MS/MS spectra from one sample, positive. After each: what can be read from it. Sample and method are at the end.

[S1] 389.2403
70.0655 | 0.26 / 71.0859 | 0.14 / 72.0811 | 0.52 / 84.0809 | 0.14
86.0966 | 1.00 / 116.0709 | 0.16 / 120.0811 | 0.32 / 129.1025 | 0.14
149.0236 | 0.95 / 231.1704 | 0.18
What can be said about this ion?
C17H33N4O6+; most likely C17H32N4O6 as [M+H]+. No structure assigned. Estimated probability 0.97. tR 2.2 min.
Annotated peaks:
70.0655: C4H8N+
71.0859: C5H11+
72.0811: C4H10N+
84.0809: C5H10N+
86.0966: C5H12N+
116.0709: C5H10NO2+
120.0811: C8H10N+
129.1025: C6H13N2O+
149.0236: C8H5O3+
231.1704: C11H23N2O3+

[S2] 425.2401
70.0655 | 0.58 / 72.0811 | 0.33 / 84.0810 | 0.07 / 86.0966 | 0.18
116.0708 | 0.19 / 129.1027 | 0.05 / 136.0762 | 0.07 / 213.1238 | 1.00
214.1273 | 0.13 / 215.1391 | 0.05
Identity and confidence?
Ion formula C20H33N4O6+; adduct and structure open. Estimated probability 0.99. tR 2.2 min.
Annotated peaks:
70.0655: C4H8N+
72.0811: C4H10N+
84.0810: C5H10N+
86.0966: C5H12N+
116.0708: C5H10NO2+
129.1027: C6H13N2O+
136.0762: C8H10NO+
213.1238: C10H17N2O3+
215.1391: C10H19N2O3+

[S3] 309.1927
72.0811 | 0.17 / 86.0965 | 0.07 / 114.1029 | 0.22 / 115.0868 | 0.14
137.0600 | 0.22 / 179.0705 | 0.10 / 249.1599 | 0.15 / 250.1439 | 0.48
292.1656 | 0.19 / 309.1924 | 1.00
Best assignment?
C15H25N4O3+; most likely C15H24N4O3 as [M+H]+. No structure assigned. Estimated probability 0.96. tR 1.6 min.
Annotated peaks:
72.0811: C4H10N+
86.0965: C5H12N+
114.1029: C5H12N3+
115.0868: C5H11N2O+
137.0600: C8H9O2+
179.0705: C10H11O3+
249.1599: C14H21N2O2+
250.1439: C14H20NO3+
292.1656: C15H22N3O3+
309.1924: C15H25N4O3+ precursor
Possible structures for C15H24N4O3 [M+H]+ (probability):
COc1cc(CCC(=O)NCCCCNC(=N)N)ccc1O (in silico), p=13%
COc1ccc(CCC(=O)NCCCCNC(=N)N)cc1O (in silico), p=7%
something else, p=80%

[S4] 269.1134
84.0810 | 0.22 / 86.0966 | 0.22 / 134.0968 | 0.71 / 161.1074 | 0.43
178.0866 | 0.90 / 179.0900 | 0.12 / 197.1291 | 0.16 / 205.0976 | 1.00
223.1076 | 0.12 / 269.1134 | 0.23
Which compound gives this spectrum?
Ion formula C12H17N2O5+; adduct and structure open. Likely class: Carboxylic acids and derivatives. Estimated probability 1.00. tR 2.1 min.
Annotated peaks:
84.0810: C5H10N+
86.0966: C5H12N+
134.0968: C9H12N+
161.1074: C10H13N2+
178.0866: C10H12NO2+
197.1291: C10H17N2O2+
205.0976: C11H13N2O2+
223.1076: C11H15N2O3+
269.1134: C12H17N2O5+ precursor

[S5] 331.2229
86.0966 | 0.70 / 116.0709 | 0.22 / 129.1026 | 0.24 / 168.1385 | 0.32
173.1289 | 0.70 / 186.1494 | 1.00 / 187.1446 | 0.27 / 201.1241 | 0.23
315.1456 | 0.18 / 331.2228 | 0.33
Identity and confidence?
C16H31N2O5+; most likely C16H30N2O5 as [M+H]+. No structure assigned. Likely class: Carboxylic acids and derivatives. Estimated probability 0.93. tR 1.9 min.
Annotated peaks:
86.0966: C5H12N+
116.0709: C5H10NO2+
129.1026: C6H13N2O+
168.1385: C10H18NO+
173.1289: C8H17N2O2+
186.1494: C10H20NO2+
187.1446: C9H19N2O2+
201.1241: C9H17N2O3+
331.2228: C16H31N2O5+ precursor

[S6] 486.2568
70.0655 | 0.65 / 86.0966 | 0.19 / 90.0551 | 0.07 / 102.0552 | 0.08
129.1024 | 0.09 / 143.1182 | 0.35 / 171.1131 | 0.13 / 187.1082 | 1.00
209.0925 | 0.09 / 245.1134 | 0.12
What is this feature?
C21H36N5O8+; most likely C21H35N5O8 as [M+H]+. No structure assigned. Estimated probability 0.98. tR 1.5 min.
Annotated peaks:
70.0655: C4H8N+
86.0966: C5H12N+
90.0551: C3H8NO2+
102.0552: C4H8NO2+
129.1024: C6H13N2O+
143.1182: C7H15N2O+
171.1131: C8H15N2O2+
187.1082: C8H15N2O3+
209.0925: C10H13N2O3+
245.1134: C10H17N2O5+

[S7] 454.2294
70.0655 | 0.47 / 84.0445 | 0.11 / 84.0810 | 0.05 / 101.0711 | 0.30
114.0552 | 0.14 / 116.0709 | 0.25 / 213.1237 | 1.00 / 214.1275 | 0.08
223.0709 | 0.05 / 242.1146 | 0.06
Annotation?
C20H32N5O7+; most likely C20H31N5O7 as [M+H]+. No structure assigned. Estimated probability 0.95. tR 1.6 min.
Annotated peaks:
70.0655: C4H8N+
84.0445: C4H6NO+
84.0810: C5H10N+
101.0711: C4H9N2O+
114.0552: C5H8NO2+
116.0709: C5H10NO2+
213.1237: C10H17N2O3+
223.0709: C10H11N2O4+
242.1146: C10H16N3O4+
Possible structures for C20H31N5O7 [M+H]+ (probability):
CC(=O)NC(C)C(=O)NC(CCC(N)=O)C(=O)N1CCCC1C(=O)N1CCCC1C(=O)O (in silico), p=22%
something else, p=78%

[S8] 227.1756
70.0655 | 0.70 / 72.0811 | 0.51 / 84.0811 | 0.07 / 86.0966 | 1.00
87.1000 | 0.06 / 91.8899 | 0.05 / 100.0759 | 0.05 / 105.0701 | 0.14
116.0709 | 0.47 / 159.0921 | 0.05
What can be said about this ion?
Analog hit: Leucylproline | CC(C)CC(N)C(=O)N1CCCC1C(=O)O | [M+H]+ | delta -1.9793 | +CH2 -O. Formula C12H22N2O2, [M+H]+. The formula is firmer than the structure. tR 1.8 min.
Annotated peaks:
70.0655: C4H8N+
72.0811: C4H10N+
84.0811: C5H10N+
86.0966: C5H12N+
105.0701: C8H9+
116.0709: C5H10NO2+

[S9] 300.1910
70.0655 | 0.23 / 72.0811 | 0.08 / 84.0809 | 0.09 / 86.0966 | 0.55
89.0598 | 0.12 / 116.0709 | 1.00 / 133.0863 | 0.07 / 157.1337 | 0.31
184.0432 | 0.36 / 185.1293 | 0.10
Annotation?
C14H26N3O4+; most likely C14H25N3O4 as [M+H]+. No structure assigned. Likely class: Carboxylic acids and derivatives. Estimated probability 0.95. tR 1.9 min.
Annotated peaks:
70.0655: C4H8N+
72.0811: C4H10N+
84.0809: C5H10N+
86.0966: C5H12N+
116.0709: C5H10NO2+
157.1337: C8H17N2O+
185.1293: C9H17N2O2+
Possible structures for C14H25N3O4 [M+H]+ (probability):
Ala-Ile-Pro, CCC(C)C(NC(=O)C(C)N)C(=O)N1CCCC1C(=O)O, p=50%
Ala-Leu-Pro, CC(C)CC(NC(=O)C(C)N)C(=O)N1CCCC1C(=O)O, p=4%
Leu-Ala-Pro, CC(C)CC(N)C(=O)NC(C)C(=O)N1CCCC1C(=O)O, p=3%
something else, p=43%

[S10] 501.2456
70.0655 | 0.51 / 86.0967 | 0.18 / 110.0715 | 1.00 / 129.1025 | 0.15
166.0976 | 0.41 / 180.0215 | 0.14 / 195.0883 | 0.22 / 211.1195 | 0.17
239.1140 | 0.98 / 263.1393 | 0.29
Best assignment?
C24H33N6O6+; most likely C24H32N6O6 as [M+H]+. No structure assigned. Estimated probability 0.96. tR 1.8 min.
Annotated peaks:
70.0655: C4H8N+
86.0967: C5H12N+
110.0715: C5H8N3+
129.1025: C6H13N2O+
166.0976: C8H12N3O+
195.0883: C8H11N4O2+
211.1195: C9H15N4O2+
239.1140: C10H15N4O3+
263.1393: C14H19N2O3+
Possible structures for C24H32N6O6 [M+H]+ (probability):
CC(O)C(NC(=O)C(N)Cc1cnc[nH]1)C(=O)N1CCCC1C(=O)NC(Cc1ccccc1)C(=O)O (in silico), p=21%
something else, p=79%

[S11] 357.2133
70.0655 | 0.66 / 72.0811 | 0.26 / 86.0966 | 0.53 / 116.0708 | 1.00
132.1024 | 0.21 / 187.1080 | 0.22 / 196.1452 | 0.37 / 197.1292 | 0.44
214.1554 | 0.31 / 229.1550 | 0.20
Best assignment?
C16H29N4O5+; most likely C16H28N4O5 as [M+H]+. No structure assigned. Estimated probability 0.97. tR 1.6 min.
Annotated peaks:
70.0655: C4H8N+
72.0811: C4H10N+
86.0966: C5H12N+
116.0708: C5H10NO2+
132.1024: C6H14NO2+
187.1080: C8H15N2O3+
196.1452: C10H18N3O+
197.1292: C10H17N2O2+
214.1554: C10H20N3O2+
229.1550: C11H21N2O3+
Possible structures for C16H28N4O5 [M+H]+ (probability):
Gln-Leu-Pro, CC(C)CC(NC(=O)C(N)CCC(N)=O)C(=O)N1CCCC1C(=O)O, p=12%
Gln-Ile-Pro, CCC(C)C(NC(=O)C(N)CCC(N)=O)C(=O)N1CCCC1C(=O)O, p=8%
something else, p=80%

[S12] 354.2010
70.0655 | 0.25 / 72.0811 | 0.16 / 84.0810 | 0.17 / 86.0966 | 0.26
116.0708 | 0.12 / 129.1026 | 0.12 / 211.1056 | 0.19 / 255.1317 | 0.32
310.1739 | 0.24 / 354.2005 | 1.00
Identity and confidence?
C15H29N3NaO5+; most likely C15H29N3O5 as [M+Na]+. No structure assigned. Estimated probability 0.90. tR 2.0 min.
Annotated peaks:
70.0655: C4H8N+
72.0811: C4H10N+
84.0810: C5H10N+
86.0966: C5H12N+
116.0708: C5H10NO2+
129.1026: C6H13N2O+
211.1056: C8H16N2NaO3+
255.1317: C10H20N2NaO4+
310.1739: C13H25N3NaO4+
354.2005: C15H29N3NaO5+ precursor

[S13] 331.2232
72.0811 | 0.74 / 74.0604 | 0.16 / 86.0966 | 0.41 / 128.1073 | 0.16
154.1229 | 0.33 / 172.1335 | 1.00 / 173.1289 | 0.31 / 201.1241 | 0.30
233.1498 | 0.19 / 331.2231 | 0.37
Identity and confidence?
C16H31N2O5+; most likely C16H30N2O5 as [M+H]+. No structure assigned. Estimated probability 0.99. tR 2.3 min.
Annotated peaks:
72.0811: C4H10N+
74.0604: C3H8NO+
86.0966: C5H12N+
128.1073: C7H14NO+
154.1229: C9H16NO+
172.1335: C9H18NO2+
173.1289: C8H17N2O2+
201.1241: C9H17N2O3+
233.1498: C10H21N2O4+
331.2231: C16H31N2O5+ precursor

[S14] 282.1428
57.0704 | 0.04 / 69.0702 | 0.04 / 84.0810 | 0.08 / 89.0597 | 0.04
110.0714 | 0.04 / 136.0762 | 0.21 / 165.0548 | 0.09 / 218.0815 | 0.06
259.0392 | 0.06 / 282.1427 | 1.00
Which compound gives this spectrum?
C11H21N3NaO4+; most likely C11H21N3O4 as [M+Na]+. No structure assigned. Likely class: Carboxylic acids and derivatives. This ion alone may not settle the call. Estimated probability 0.93. tR 1.8 min.
Annotated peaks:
57.0704: C4H9+
69.0702: C5H9+
84.0810: C5H10N+
89.0597: C4H9O2+
110.0714: C5H8N3+
136.0762: C8H10NO+
165.0548: C9H9O3+
282.1427: C11H21N3NaO4+ precursor

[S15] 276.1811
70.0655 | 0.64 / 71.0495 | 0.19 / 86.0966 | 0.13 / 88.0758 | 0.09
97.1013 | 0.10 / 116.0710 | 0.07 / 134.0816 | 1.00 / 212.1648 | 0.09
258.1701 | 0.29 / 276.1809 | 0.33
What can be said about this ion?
C13H26NO5+; most likely C13H25NO5 as [M+H]+. No structure assigned. Estimated probability 0.96. tR 2.3 min.
Annotated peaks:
70.0655: C4H8N+
71.0495: C4H7O+
86.0966: C5H12N+
88.0758: C4H10NO+
97.1013: C7H13+
116.0710: C5H10NO2+
134.0816: C5H12NO3+
212.1648: C12H22NO2+
258.1701: C13H24NO4+
276.1809: C13H26NO5+ precursor

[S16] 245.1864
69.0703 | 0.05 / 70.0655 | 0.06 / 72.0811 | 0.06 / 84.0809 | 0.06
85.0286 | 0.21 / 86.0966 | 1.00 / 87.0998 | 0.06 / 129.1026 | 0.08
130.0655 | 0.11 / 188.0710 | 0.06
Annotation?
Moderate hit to Leucylleucine, NC(CC(C)C)C(=O)NC(CC(C)C)C(=O)O; C12H24N2O3 as [M+H]+. The formula is firmer than the structure. The isomer H-Leu-Ile-OH (CCC(C)C(NC(=O)C(N)CC(C)C)C(=O)O) fits about as well. tR 1.9 min.
Annotated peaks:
70.0655: C4H8N+
72.0811: C4H10N+
84.0809: C5H10N+
86.0966: C5H12N+
129.1026: C6H13N2O+

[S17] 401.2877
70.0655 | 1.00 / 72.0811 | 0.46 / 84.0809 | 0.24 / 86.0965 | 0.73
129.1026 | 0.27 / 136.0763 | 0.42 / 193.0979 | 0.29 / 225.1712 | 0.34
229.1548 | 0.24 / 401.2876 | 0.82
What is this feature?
C18H37N6O4+; most likely C18H36N6O4 as [M+H]+. No structure assigned. Estimated probability 0.96. tR 2.0 min.
Annotated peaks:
70.0655: C4H8N+
72.0811: C4H10N+
84.0809: C5H10N+
86.0965: C5H12N+
129.1026: C6H13N2O+
136.0763: C8H10NO+
193.0979: C10H13N2O2+
225.1712: C11H21N4O+
229.1548: C11H21N2O3+
401.2876: C18H37N6O4+ precursor

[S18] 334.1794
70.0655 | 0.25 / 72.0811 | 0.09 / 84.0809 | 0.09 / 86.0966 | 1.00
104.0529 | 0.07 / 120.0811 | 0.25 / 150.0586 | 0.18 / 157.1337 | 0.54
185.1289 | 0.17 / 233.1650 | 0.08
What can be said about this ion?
C14H28N3O4S+; most likely C14H27N3O4S as [M+H]+. No structure assigned. Estimated probability 0.98. tR 2.2 min.
Annotated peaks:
70.0655: C4H8N+
72.0811: C4H10N+
84.0809: C5H10N+
86.0966: C5H12N+
104.0529: C4H10NS+
120.0811: C8H10N+
150.0586: C5H12NO2S+
157.1337: C8H17N2O+
185.1289: C9H17N2O2+
233.1650: C14H21N2O+
Possible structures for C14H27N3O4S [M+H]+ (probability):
Ala-Ile-Met, CCC(C)C(NC(=O)C(C)N)C(=O)NC(CCSC)C(=O)O, p=30%
Ala-Leu-Met, CSCCC(NC(=O)C(CC(C)C)NC(=O)C(C)N)C(=O)O, p=8%
something else, p=62%

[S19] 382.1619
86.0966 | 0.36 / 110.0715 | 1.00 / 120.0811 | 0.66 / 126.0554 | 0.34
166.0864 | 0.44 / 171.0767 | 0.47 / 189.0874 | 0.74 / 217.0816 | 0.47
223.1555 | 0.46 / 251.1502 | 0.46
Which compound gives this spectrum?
C17H24N3O7+; most likely C17H23N3O7 as [M+H]+. No structure assigned. Estimated probability 0.95. tR 1.6 min.
Annotated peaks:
86.0966: C5H12N+
110.0715: C5H8N3+
120.0811: C8H10N+
126.0554: C6H8NO2+
166.0864: C9H12NO2+
171.0767: C7H11N2O3+
189.0874: C7H13N2O4+
217.0816: C8H13N2O5+
Possible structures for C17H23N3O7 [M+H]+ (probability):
Asp-Thr-Phe, CC(O)C(NC(=O)C(N)CC(=O)O)C(=O)NC(Cc1ccccc1)C(=O)O, p=9%
Ser-Glu-Phe, NC(CO)C(=O)NC(CCC(=O)O)C(=O)NC(Cc1ccccc1)C(=O)O, p=7%
Glu-Ser-Phe, NC(CCC(=O)O)C(=O)NC(CO)C(=O)NC(Cc1ccccc1)C(=O)O, p=4%
something else, p=80%

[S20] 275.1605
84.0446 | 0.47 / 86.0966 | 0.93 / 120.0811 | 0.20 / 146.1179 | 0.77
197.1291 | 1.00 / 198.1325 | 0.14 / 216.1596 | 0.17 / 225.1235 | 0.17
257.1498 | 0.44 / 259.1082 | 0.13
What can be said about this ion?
C12H23N2O5+; most likely C12H22N2O5 as [M+H]+. No structure assigned. Estimated probability 1.00. tR 2.2 min.
Annotated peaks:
84.0446: C4H6NO+
86.0966: C5H12N+
120.0811: C8H10N+
146.1179: C7H16NO2+
197.1291: C10H17N2O2+
216.1596: C11H22NO3+
225.1235: C11H17N2O3+
257.1498: C12H21N2O4+
Possible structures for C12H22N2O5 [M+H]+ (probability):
COC(=O)C(CC(C)C)NC(=O)C(N)CCC(=O)O (in silico), p=18%
something else, p=82%

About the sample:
Species: Homo sapiens
Acquired on: Q Exactive
Preparation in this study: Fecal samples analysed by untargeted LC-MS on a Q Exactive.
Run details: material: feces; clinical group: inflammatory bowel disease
Dataset: IBD Stool Samples Metabolomics
MassIVE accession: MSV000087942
